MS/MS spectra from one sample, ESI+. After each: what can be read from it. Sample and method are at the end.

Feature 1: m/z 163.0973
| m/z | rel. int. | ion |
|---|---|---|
| 54.0341 | 53 | C3H4N+ |
| 81.0446 | 41 | C4H5N2+ |
| 82.0524 | 34 |  |
| 95.0602 | 20 | C5H7N2+ |
| 121.0757 | 7 | C7H9N2+ |
| 122.0710 | 72 | C6H8N3+ |
| 123.0788 | 28 | C6H9N3+• |
| 136.0867 | 24 | C7H10N3+ |
| 140.0816 | 13 |  |
| 163.0974 | 100 | precursor |
Assignment: Ion formula C8H11N4+; adduct and structure open. Observed at 4.5 min.

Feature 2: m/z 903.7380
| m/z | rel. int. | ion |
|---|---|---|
| 67.0542 | 34 | C5H7+ |
| 69.0699 | 16 | C5H9+ |
| 79.0541 | 11 | C6H7+ |
| 81.0698 | 35 | C6H9+ |
| 93.0697 | 13 | C7H9+ |
| 95.0854 | 30 | C7H11+ |
| 109.1011 | 10 | C8H13+ |
| 621.4827 | 12 | C39H66NaO4+ |
| 623.4993 | 18 | C39H68NaO4+ |
| 903.7377 | 100 | precursor |
Assignment: C57H100NaO6+; most likely C57H100O6 as [M+Na]+. No structure assigned. Class: Glycerolipids. Observed at 4.6 min.

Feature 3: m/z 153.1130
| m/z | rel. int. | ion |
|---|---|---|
| 70.0650 | 32 | C4H8N+ |
| 85.0758 | 21 | C4H9N2+ |
| 95.0601 | 27 | C5H7N2+ |
| 110.0347 | 16 |  |
| 110.0711 | 38 | C5H8N3+ |
| 111.0792 | 17 |  |
| 111.0913 | 34 | C6H11N2+ |
| 112.0866 | 99 | C5H10N3+ |
| 136.0866 | 31 | C7H10N3+ |
| 153.1129 | 100 | precursor |
Assignment: Ion formula C7H13N4+; adduct and structure open. Observed at 4.5 min.

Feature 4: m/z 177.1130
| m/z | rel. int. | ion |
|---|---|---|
| 68.0494 | 12 | C4H6N+ |
| 95.0602 | 31 | C5H7N2+ |
| 109.0757 | 19 | C6H9N2+ |
| 122.0706 | 16 | C6H8N3+ |
| 134.0710 | 16 | C7H8N3+ |
| 136.0485 | 14 |  |
| 136.0869 | 44 | C7H10N3+ |
| 137.0944 | 16 | C7H11N3+• |
| 145.0280 | 15 |  |
| 177.1136 | 100 | precursor |
Assignment: Ion formula C9H13N4+; adduct and structure open. Observed at 4.4 min.

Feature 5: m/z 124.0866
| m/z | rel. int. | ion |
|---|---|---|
| 54.0341 | 2 | C3H4N+ |
| 56.0497 | 3 | C3H6N+ |
| 80.0493 | 3 | C5H6N+ |
| 81.0446 | 5 | C4H5N2+ |
| 83.0602 | 11 | C4H7N2+ |
| 95.0602 | 1 | C5H7N2+ |
| 96.0442 | 2 |  |
| 97.0759 | 3 | C5H9N2+ |
| 107.0602 | 6 | C6H7N2+ |
| 124.0867 | 100 | precursor |
Assignment: Ion formula C6H10N3+; adduct and structure open. Observed at 4.3 min.

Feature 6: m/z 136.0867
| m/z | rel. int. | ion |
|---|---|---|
| 54.0340 | 5 | C3H4N+ |
| 68.0495 | 15 | C4H6N+ |
| 91.0540 | 8 |  |
| 95.0602 | 23 | C5H7N2+ |
| 96.0680 | 20 |  |
| 109.0759 | 33 | C6H9N2+ |
| 118.0647 | 3 |  |
| 119.0352 | 4 |  |
| 119.0603 | 6 | C7H7N2+ |
| 136.0865 | 100 | precursor |
Assignment: Ion formula C7H10N3+; adduct and structure open. Possibly formed in the source. Observed at 4.4 min.

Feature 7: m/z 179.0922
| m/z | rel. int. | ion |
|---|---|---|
| 56.0133 | 22 | C2H2NO+ |
| 68.0494 | 20 | C4H6N+ |
| 95.0602 | 43 | C5H7N2+ |
| 97.0759 | 19 | C5H9N2+ |
| 110.0710 | 18 | C5H8N3+ |
| 136.0866 | 23 | C7H10N3+ |
| 137.0819 | 100 | C6H9N4+ |
| 138.1023 | 25 |  |
| 162.1023 | 15 |  |
| 179.0932 | 36 | precursor |
Assignment: Ion formula C8H11N4O+; adduct and structure open. Observed at 4.3 min.

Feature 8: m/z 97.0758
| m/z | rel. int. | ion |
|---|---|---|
| 54.0341 | 2 | C3H4N+ |
| 56.0497 | 21 | C3H6N+ |
| 57.0575 | 2 |  |
| 68.0494 | 2 | C4H6N+ |
| 69.0447 | 1 | C3H5N2+ |
| 70.0651 | 15 | C4H8N+ |
| 80.0493 | 6 | C5H6N+ |
| 82.0524 | 4 |  |
| 97.0758 | 100 | precursor |
Assignment: Ion formula C5H9N2+; adduct and structure open. Observed at 4.5 min.

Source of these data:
Species: Mus musculus
Mass spectrometer: Q Exactive
Preparation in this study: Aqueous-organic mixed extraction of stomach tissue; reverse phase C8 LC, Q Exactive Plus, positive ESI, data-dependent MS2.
Sample metadata: method: C8 reverse phase, positive ESI, Q Exactive Plus, ddMS2; health: uninfected; stomach position: middle; time: 89 days; material: stomach tissue
Data set: Mice GIMap Stomach Positive
